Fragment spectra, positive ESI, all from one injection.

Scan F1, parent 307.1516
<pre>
307.1512;100 C15H24NaO5+ precursor
289.1461;8
249.1096;10 C12H18NaO4+ (C3H6O lost)
181.0493;27 C9H9O4+
167.0704;6 C9H11O3+
163.1117;4 C11H15O+
149.0960;4 C10H13O+
135.0804;4
127.0754;4 C7H11O2+
127.0391;7 C6H7O3+
125.0963;4
123.0806;7
119.0856;3 C9H11+
109.0650;7 C7H9O+
109.0287;4 C6H5O2+
107.0870;5
103.0393;5 C4H7O3+
99.0444;10 C5H7O2+
95.0859;4 C7H11+
95.0496;5 C6H7O+
85.0654;4 C5H9O+
85.0289;5 C4H5O2+
</pre>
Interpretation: C15H24NaO5+; most likely C15H24O5 as [M+Na]+. No structure assigned. Observed at 154 s.

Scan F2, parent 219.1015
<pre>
219.1012;100 C13H15O3+ precursor
202.0943;5
201.0908;30 C13H13O2+ (H2O lost)
191.1069;8 C12H15O2+ (CO lost)
190.0942;15
189.0909;81 C12H13O2+ (CH2O lost)
186.0674;8
177.0909;40 C11H13O2+ (C2H2O lost)
175.0746;13 C11H11O2+ (C2H4O lost)
174.0674;29 C11H10O2+•
170.0721;4
169.0644;10 C12H9O+ (CH6O2 lost)
163.0755;5 C10H11O2+ (C3H4O lost)
161.0959;7 C11H13O+ (C2H2O2 lost)
159.0804;21 C11H11O+ (C2H4O2 lost)
158.0725;5
157.0647;12 C11H9O+ (C2H6O2 lost)
141.0697;11 C11H9+ (C2H6O3 lost)
137.0595;4 C8H9O2+ (C5H6O lost)
131.0855;18 C10H11+ (C3H4O3 lost)
129.0699;10 C10H9+ (C3H6O3 lost)
95.0496;4 C6H7O+
</pre>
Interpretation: Ion formula C13H15O3+; adduct and structure open. May be an in-source fragment. Observed at 154 s.

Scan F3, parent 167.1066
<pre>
167.1065;62 C10H15O2+ precursor
151.0389;13
149.1322;15
149.0960;46 C10H13O+ (H2O lost)
141.0544;16
131.0855;31 C10H11+ (2 H2O lost)
125.0961;38
125.0598;40 C7H9O2+ (C3H6 lost)
123.0805;51
121.1013;46 C9H13+ (CH2O2 lost)
111.0443;69 C6H7O2+ (C4H8 lost)
109.1014;14 C8H13+ (C2H2O2 lost)
109.0650;100 C7H9O+ (C3H6O lost)
107.0858;91 C8H11+ (C2H4O2 lost)
97.0651;14 C6H9O+ (C4H6O lost)
95.0859;26 C7H11+ (C3H4O2 lost)
93.0703;32 C7H9+ (C3H6O2 lost)
91.0547;17 C7H7+ (C3H8O2 lost)
85.0653;35 C5H9O+ (C5H6O lost)
84.9602;41
81.0704;38 C6H9+ (C4H6O2 lost)
79.0548;29 C6H7+ (C4H8O2 lost)
</pre>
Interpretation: Ion formula C10H15O2+; adduct and structure open. Observed at 155 s.

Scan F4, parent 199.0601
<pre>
199.0598;3 C9H11O5+ precursor
181.0850;1
181.0494;6 C9H9O4+ (H2O lost)
173.0808;1
167.0336;2 C8H7O4+ (CH4O lost)
156.0735;3
155.0701;25 C8H11O3+ (CO2 lost)
141.0499;9
140.0467;100 C7H8O3+•
137.0960;2
125.0233;3 C6H5O3+ (C3H6O2 lost)
124.0474;2
123.0442;16 C7H7O2+ (C2H4O3 lost)
121.0286;1 C7H5O2+ (C2H6O3 lost)
119.0858;1
109.0649;1
97.0652;1 C6H9O+
96.0529;2
95.0859;1
95.0496;22 C6H7O+
</pre>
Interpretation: [M+H]+, C9H10O5, COc1cc(C(=O)O)cc(OC)c1O, Syringic acid [level 2]. (Benzene and substituted derivatives). Observed at 157 s.

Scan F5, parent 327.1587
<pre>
327.1583;11 C20H23O4+ precursor
296.1358;4
295.1325;14 C19H19O3+ (CH4O lost)
263.1062;6 C18H15O2+ (C2H8O2 lost)
235.1113;3
189.0908;3
175.0752;3
164.0786;10
163.0752;74 C10H11O2+
157.0647;3
151.0752;15 C9H11O2+
147.0804;3
145.0647;8 C10H9O+
138.0629;10
137.0596;100 C8H9O2+
135.0804;9
134.0681;4
133.0648;40 C9H9O+
131.0492;15 C9H7O+
121.0649;7 C8H9O+
105.0702;3
103.0545;5 C8H7+
</pre>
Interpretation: Ion formula C20H23O4+; adduct and structure open. Observed at 158 s.

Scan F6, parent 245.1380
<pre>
245.1379;74 C12H21O5+ precursor
228.1308;6
227.1274;33 C12H19O4+ (H2O lost)
198.1851;5
190.1153;10
189.1119;86 C9H17O4+ (C3H4O lost)
171.1014;18 C9H15O3+ (C3H6O2 lost)
153.0909;8 C9H13O2+ (C3H8O3 lost)
143.1065;6 C8H15O2+
141.0908;4 C8H13O2+
135.0804;10
126.0994;10
125.0961;100
111.0807;3
109.1014;4 C8H13+
107.0858;22 C8H11+
98.1048;7
97.1015;77 C7H13+
93.0703;5 C7H9+
83.0860;21 C6H11+
81.0704;9 C6H9+
79.0548;8 C6H7+
</pre>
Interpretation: Ion formula C12H21O5+; adduct and structure open. Observed at 159 s.

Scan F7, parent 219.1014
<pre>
219.1014;100 C13H15O3+ precursor
203.1065;13
202.0941;5
201.0909;31 C13H13O2+ (H2O lost)
191.1069;8 C12H15O2+ (CO lost)
190.0942;14
189.0909;81 C12H13O2+ (CH2O lost)
186.0674;8 C12H10O2+•
177.0910;15 C11H13O2+ (C2H2O lost)
175.0746;13 C11H11O2+ (C2H4O lost)
174.0674;32 C11H10O2+•
171.0806;5 C12H11O+ (CH4O2 lost)
169.0645;9 C12H9O+ (CH6O2 lost)
161.0961;9 C11H13O+ (C2H2O2 lost)
159.0804;25 C11H11O+ (C2H4O2 lost)
158.0728;6
157.0648;14 C11H9O+ (C2H6O2 lost)
141.0698;11 C11H9+ (C2H6O3 lost)
137.0960;5 C9H13O+ (C4H2O2 lost)
131.0855;20 C10H11+ (C3H4O3 lost)
129.0699;10 C10H9+ (C3H6O3 lost)
123.0806;8
</pre>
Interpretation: Ion formula C13H15O3+; adduct and structure open. Observed at 161 s.

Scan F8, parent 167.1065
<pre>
167.1065;33 C10H15O2+ precursor
149.0960;22 C10H13O+ (H2O lost)
141.0544;6
131.0854;16 C10H11+ (2 H2O lost)
125.0961;28
125.0600;8 C7H9O2+ (C3H6 lost)
123.0805;25
121.1013;19 C9H13+ (CH2O2 lost)
111.0806;6 C7H11O+ (C3H4O lost)
111.0443;11 C6H7O2+ (C4H8 lost)
109.0650;49 C7H9O+ (C3H6O lost)
107.0858;43 C8H11+ (C2H4O2 lost)
105.0702;7 C8H9+ (C2H6O2 lost)
105.0338;9 C7H5O+ (C3H10O lost)
97.1016;6 C7H13+ (C3H2O2 lost)
95.0859;13 C7H11+ (C3H4O2 lost)
93.0703;15 C7H9+ (C3H6O2 lost)
91.0547;9 C7H7+ (C3H8O2 lost)
85.0653;100 C5H9O+ (C5H6O lost)
84.9602;17
81.0704;19 C6H9+ (C4H6O2 lost)
79.0548;15 C6H7+ (C4H8O2 lost)
</pre>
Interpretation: Ion formula C10H15O2+; adduct and structure open. Observed at 162 s.

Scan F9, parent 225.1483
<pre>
225.1480;10 C13H21O3+ precursor
208.1415;17
207.1377;100 C13H19O2+ (H2O lost)
189.1273;12 C13H17O+ (2 H2O lost)
167.1065;8 C10H15O2+ (C3H6O lost)
165.1272;8 C11H17O+ (C2H4O2 lost)
149.0960;18 C10H13O+ (C3H8O2 lost)
147.1167;6 C11H15+ (C2H6O3 lost)
137.0960;25 C9H13O+ (C4H8O2 lost)
127.0754;6 C7H11O2+ (C6H10O lost)
125.0961;14
123.0805;7
121.1013;7 C9H13+
119.0856;6 C9H11+
109.1014;9 C8H13+
109.0650;6 C7H9O+
107.0858;9 C8H11+
99.0444;27 C5H7O2+
97.1015;7 C7H13+
95.0859;6 C7H11+
93.0703;7 C7H9+
81.0704;7 C6H9+
</pre>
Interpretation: Ion formula C13H21O3+; adduct and structure open. Observed at 163 s.

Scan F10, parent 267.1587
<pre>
267.1585;43 C15H23O4+ precursor
250.1516;6
249.1482;26 C15H21O3+ (H2O lost)
231.1377;9 C15H19O2+ (2 H2O lost)
210.1203;15
209.1170;100 C12H17O3+ (C3H6O lost)
207.1378;8 C13H19O2+ (C2H4O2 lost)
197.1171;6 C11H17O3+ (C4H6O lost)
191.1064;16 C12H15O2+ (C3H8O2 lost)
189.1272;9 C13H17O+ (C2H6O3 lost)
167.1066;12 C10H15O2+
163.1115;7 C11H15O+
149.0959;11 C10H13O+
145.1011;5 C11H13+
125.0598;18 C7H9O2+
123.0805;9
121.1013;11 C9H13+
111.0807;5 C7H11O+
107.0858;6 C8H11+
101.0600;11 C5H9O2+
99.0444;8 C5H7O2+
93.0703;5 C7H9+
</pre>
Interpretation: Ion formula C15H23O4+; adduct and structure open. Observed at 164 s.

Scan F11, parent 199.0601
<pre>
199.0598;2 C9H11O5+ precursor
183.1493;3
181.1413;1
181.0851;1
181.0493;6 C9H9O4+ (H2O lost)
180.1381;6
173.0806;1
167.0337;2 C8H7O4+ (CH4O lost)
156.1382;8
156.0734;3
155.0701;24 C8H11O3+ (CO2 lost)
154.1225;2
141.0499;9
140.0467;100 C7H8O3+•
125.0234;3 C6H5O3+ (C3H6O2 lost)
124.0474;2
123.0442;17 C7H7O2+ (C2H4O3 lost)
121.1012;1
121.0285;2 C7H5O2+ (C2H6O3 lost)
96.0529;2
95.0860;1
95.0495;22 C6H7O+
</pre>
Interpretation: Neutral formula C9H10O5 ([M+H]+); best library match Syringic acid, SMILES c1(C(=O)O)cc(OC)c(O)c(OC)c1. Belongs to Benzene and substituted derivatives. Observed at 174 s.

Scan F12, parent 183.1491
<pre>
183.1490;15 C10H19N2O+ precursor
157.1416;12
156.1382;100 C9H18NO+ (HCN lost)
153.0548;2
125.0597;1
123.0441;2
101.0793;1
100.0760;22 C5H10NO+ (C5H9N lost)
95.0495;1
85.0652;9 C5H9O+ (C5H10N2 lost)
83.0498;2
</pre>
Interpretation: C10H19N2O+; most likely C10H18N2O as [M+H]+. No structure assigned. Observed at 176 s.

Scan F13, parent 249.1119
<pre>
249.1118;100 C14H17O4+ precursor
231.1013;8 C14H15O3+ (H2O lost)
230.0697;11
221.1168;3 C13H17O3+ (CO lost)
216.0781;3 C13H12O3+•
204.0779;10 C12H12O3+•
199.0749;3 C13H11O2+ (CH6O2 lost)
197.0119;5
189.0909;11 C12H13O2+ (C2H4O2 lost)
188.0825;3 C12H12O2+•
187.0752;19 C12H11O2+ (C2H6O2 lost)
171.0802;6 C12H11O+ (C2H6O3 lost)
163.0275;4
161.0959;8 C11H13O+ (C3H4O3 lost)
160.0859;3
159.0803;22 C11H11O+ (C3H6O3 lost)
157.0648;5 C11H9O+ (C3H8O3 lost)
131.0855;12 C10H11+
129.0700;7 C10H9+
109.0652;3 C7H9O+
105.0338;16 C7H5O+
95.0497;3 C6H7O+
</pre>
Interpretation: Ion formula C14H17O4+; adduct and structure open. Observed at 177 s.

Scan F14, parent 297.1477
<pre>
297.1472;21 C19H21O3+ precursor
280.1401;8
279.1374;29 C19H19O2+ (H2O lost)
261.1268;5 C19H17O+ (2 H2O lost)
251.1063;5 C17H15O2+ (C2H6O lost)
238.0945;7
237.0907;31 C16H13O2+ (C3H8O lost)
225.0909;4
223.0751;12 C15H11O2+ (C4H10O lost)
213.0914;4
211.0751;15 C14H11O2+ (C5H10O lost)
199.0752;9 C13H11O2+ (C6H10O lost)
191.1063;5 C12H15O2+
177.0909;6 C11H13O2+
134.0681;11
133.0648;100 C9H9O+
131.0492;7 C9H7O+
108.0527;4
107.0494;51 C7H7O+
105.0702;7 C8H9+
99.0808;15 C6H11O+
81.0704;5 C6H9+
</pre>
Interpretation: Ion formula C19H21O3+; adduct and structure open. Observed at 178 s.

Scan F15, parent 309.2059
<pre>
291.1999;42
283.0258;50
171.1190;50
153.0908;43 C9H13O2+
135.0804;45
133.1011;43 C10H13+
127.1118;64 C8H15O+
127.0753;42 C7H11O2+
125.0961;78
123.0805;62
121.1013;65 C9H13+
119.0856;55 C9H11+
109.0650;64 C7H9O+
107.0858;87 C8H11+
105.0702;43 C8H9+
105.0337;87 C7H5O+
99.0444;100 C5H7O2+
95.0859;42 C7H11+
95.0496;41 C6H7O+
93.0703;60 C7H9+
85.0653;45 C5H9O+
81.0704;43 C6H9+
</pre>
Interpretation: Ion formula C18H29O4+; adduct and structure open. Observed at 179 s.

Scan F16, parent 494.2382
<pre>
298.1516;25
297.1482;100 C19H21O3+
280.1410;22
279.1377;87
261.1271;11 C19H17O+
252.1094;3
251.1061;13 C17H15O2+
238.0949;7
237.0908;27 C16H13O2+
225.0910;6 C15H13O2+
224.0788;4
223.0751;20 C15H11O2+
213.0909;6 C14H13O2+
211.0752;14 C14H11O2+
199.0754;6 C13H11O2+
197.0597;3
151.0390;4 C8H7O3+
133.0648;6 C9H9O+
107.0495;13 C7H7O+
99.0808;15 C6H11O+
85.0289;8 C4H5O2+
81.0704;3
</pre>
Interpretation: C25H36NO9+; most likely C25H32O9 as [M+NH4]+. No structure assigned. Observed at 180 s.

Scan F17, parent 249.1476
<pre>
249.1503;100 C15H21O3+ precursor
191.1063;23 C12H15O2+ (C3H6O lost)
187.0752;18
173.0961;17 C12H13O+ (C3H8O2 lost)
159.0804;16 C11H11O+ (C4H10O2 lost)
147.1168;15 C11H15+
147.0805;14 C10H11O+
145.1011;26 C11H13+
133.1011;15 C10H13+
131.0856;24 C10H11+
123.0805;17
121.1013;14 C9H13+
119.0872;15
109.0650;22 C7H9O+
107.0858;18 C8H11+
105.0703;15 C8H9+
99.0444;20
95.0860;18 C7H11+
95.0496;15 C6H7O+
93.0703;19 C7H9+
85.0653;21
81.0704;14 C6H9+
</pre>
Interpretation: [M+H]+ of C15H20O3. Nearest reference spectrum Eremofortin B, C=C(C)C1CC2(C)C(=CC1=O)C1OC1C(O)C2C; the fit is partial, so an isomer is as likely. Alternative with the same formula: CC(C)=C1CC2(C)C(=CC1=O)C1OC1C(O)C2C. Belongs to Organoheterocyclic compounds / Oxepanes. Observed at 183 s.

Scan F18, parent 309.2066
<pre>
291.1999;39
189.1273;44 C13H17O+
163.1116;43 C11H15O+
155.1065;44 C9H15O2+
149.0981;44
145.1011;38 C11H13+
135.0804;52
133.1029;39
127.1118;75 C8H15O+
127.0754;78 C7H11O2+
125.0962;75
123.0805;81
121.1013;56 C9H13+
119.0857;42 C9H11+
109.1015;44 C8H13+
109.0650;62 C7H9O+
107.0858;72 C8H11+
99.0444;100 C5H7O2+
95.0860;48 C7H11+
93.0703;57 C7H9+
85.0653;45 C5H9O+
81.0704;38 C6H9+
</pre>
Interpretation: Ion formula C18H29O4+; adduct and structure open. Observed at 185 s.

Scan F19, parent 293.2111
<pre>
277.1840;35
209.1169;42 C12H17O3+ (C6H12 lost)
189.1302;35
155.1066;34 C9H15O2+
149.0960;47 C10H13O+
135.0804;41
133.1012;39 C10H13+
127.1117;51 C8H15O+
127.0754;41 C7H11O2+
125.0961;59
125.0598;34 C7H9O2+
123.0806;64
121.1013;36 C9H13+
119.0856;34 C9H11+
111.0806;36 C7H11O+
109.0651;44 C7H9O+
107.0858;54 C8H11+
105.0701;39 C8H9+
99.0808;37 C6H11O+
99.0444;100 C5H7O2+
95.0859;50 C7H11+
93.0702;33 C7H9+
</pre>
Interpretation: Ion formula C18H29O3+; adduct and structure open. Observed at 187 s.

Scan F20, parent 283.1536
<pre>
283.1573;40 C15H23O5+ precursor
266.1467;19
265.1429;100 C15H21O4+ (H2O lost)
247.1325;55 C15H19O3+ (2 H2O lost)
223.1325;73 C13H19O3+ (C2H4O2 lost)
205.1221;45 C13H17O2+ (C2H6O3 lost)
183.1014;69 C10H15O3+
165.0909;34 C10H13O2+
163.1116;31 C11H15O+
145.1030;19
137.0961;31 C9H13O+
125.0598;20 C7H9O2+
123.0805;21
109.0650;30 C7H9O+
107.0858;23 C8H11+
107.0507;33
101.0612;36
99.0444;88 C5H7O2+
97.0652;29 C6H9O+
95.0860;26 C7H11+
95.0495;28 C6H7O+
93.0703;24 C7H9+
</pre>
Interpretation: Ion formula C15H23O5+; adduct and structure open. Observed at 187 s.

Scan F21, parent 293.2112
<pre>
277.1841;47
237.0910;49
209.1204;54
155.1065;44 C9H15O2+
153.0909;49 C9H13O2+
151.1116;49 C10H15O+
149.0961;67 C10H13O+
147.1168;46 C11H15+
135.0804;59
133.1013;48 C10H13+
127.1118;67 C8H15O+
127.0755;60 C7H11O2+
125.0962;81
123.0806;60
121.1013;45 C9H13+
111.0807;50 C7H11O+
109.0651;56 C7H9O+
107.0859;70 C8H11+
99.0445;100 C5H7O2+
95.0859;67 C7H11+
95.0496;43 C6H7O+
93.0703;51 C7H9+
</pre>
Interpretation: Ion formula C18H29O3+; adduct and structure open. Observed at 193 s.

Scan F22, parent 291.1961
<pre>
291.2000;21
273.1843;40 C18H25O2+ (H2O lost)
215.1429;36 C15H19O+ (C3H8O2 lost)
173.1324;22 C13H17+
163.1116;22 C11H15O+
149.0980;22
147.1167;100 C11H15+
145.1010;37 C11H13+
137.0961;46 C9H13O+
135.0804;56
133.1011;42 C10H13+
125.0962;21
123.0805;27
121.1028;21
119.0857;35 C9H11+
109.1015;27 C8H13+
109.0651;25 C7H9O+
107.0858;29 C8H11+
105.0702;24 C8H9+
99.0444;80 C5H7O2+
95.0860;23 C7H11+
81.0705;19 C6H9+
</pre>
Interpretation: Ion formula C18H27O3+; adduct and structure open. Observed at 193 s.

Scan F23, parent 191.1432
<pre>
191.1429;12 C13H19O+ precursor
173.1324;8 C13H17+ (H2O lost)
163.1479;2
161.0596;5
149.1324;12 C11H17+ (C2H2O lost)
147.1169;3
145.1011;3
137.0960;18 C9H13O+ (C4H6 lost)
135.1167;7 C10H15+ (C3H4O lost)
135.0804;5
134.1045;14
133.1012;100 C10H13+ (C3H6O lost)
133.0650;3
131.0856;4 C10H11+ (C3H8O lost)
121.1013;9 C9H13+ (C4H6O lost)
119.0857;5 C9H11+ (C4H8O lost)
109.1014;7 C8H13+ (C5H6O lost)
107.0858;12 C8H11+ (C5H8O lost)
105.0702;7 C8H9+ (C5H10O lost)
95.0859;3
93.0702;3
81.0704;2
</pre>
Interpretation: Ion formula C13H19O+; adduct and structure open. Observed at 193 s.

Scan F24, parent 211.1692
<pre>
193.1586;25 C13H21O+ (H2O lost)
175.1479;31 C13H19+ (2 H2O lost)
151.1480;15 C11H19+ (C2H4O2 lost)
151.1116;12 C10H15O+ (C3H8O lost)
149.0596;21
137.0960;20 C9H13O+ (C4H10O lost)
136.1200;13
135.1168;91 C10H15+ (C3H8O2 lost)
133.1012;24 C10H13+ (C3H10O2 lost)
123.1169;11 C9H15+ (C4H8O2 lost)
123.0805;15
121.1013;14 C9H13+ (C4H10O2 lost)
119.0857;27
110.1047;11
109.1014;100 C8H13+
109.0650;13 C7H9O+
107.0858;24 C8H11+
105.0338;12
95.0859;31 C7H11+
93.0703;9 C7H9+
83.0496;11 C5H7O+
81.0704;15 C6H9+
</pre>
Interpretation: Ion formula C13H23O2+; adduct and structure open. Observed at 194 s.

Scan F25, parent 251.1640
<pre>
251.1675;100
233.1571;56
175.1116;54
169.1222;63 C10H17O2+ (C5H6O lost)
151.1116;58
147.1167;47 C11H15+
135.1185;49
135.0804;40
133.1012;97 C10H13+
125.0962;63
123.0806;77
119.0857;50 C9H11+
111.0807;45 C7H11O+
109.1015;57 C8H13+
109.0650;56 C7H9O+
107.0858;66 C8H11+
105.0702;53 C8H9+
99.0445;66 C5H7O2+
95.0859;58 C7H11+
93.0703;85 C7H9+
85.0653;82 C5H9O+
81.0705;48 C6H9+
</pre>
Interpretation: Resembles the [M+H-2H2O]+ spectrum of 5-hydroxyculmorin (CC1(C)C(O)CCC2(C)C3C(O)CC2(C)C(O)C31, m/z 219.1743); the precursor differs by +O2. 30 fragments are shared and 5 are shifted. That gives C15H23O3+. The link is tentative. Observed at 195 s.

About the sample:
Organism or sample type: Homo sapiens
Instrument: Q Exactive
Preparation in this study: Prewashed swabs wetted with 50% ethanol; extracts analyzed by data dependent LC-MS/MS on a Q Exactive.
Material: skin and surface swab
Extract: 50% ethanol swab
Title: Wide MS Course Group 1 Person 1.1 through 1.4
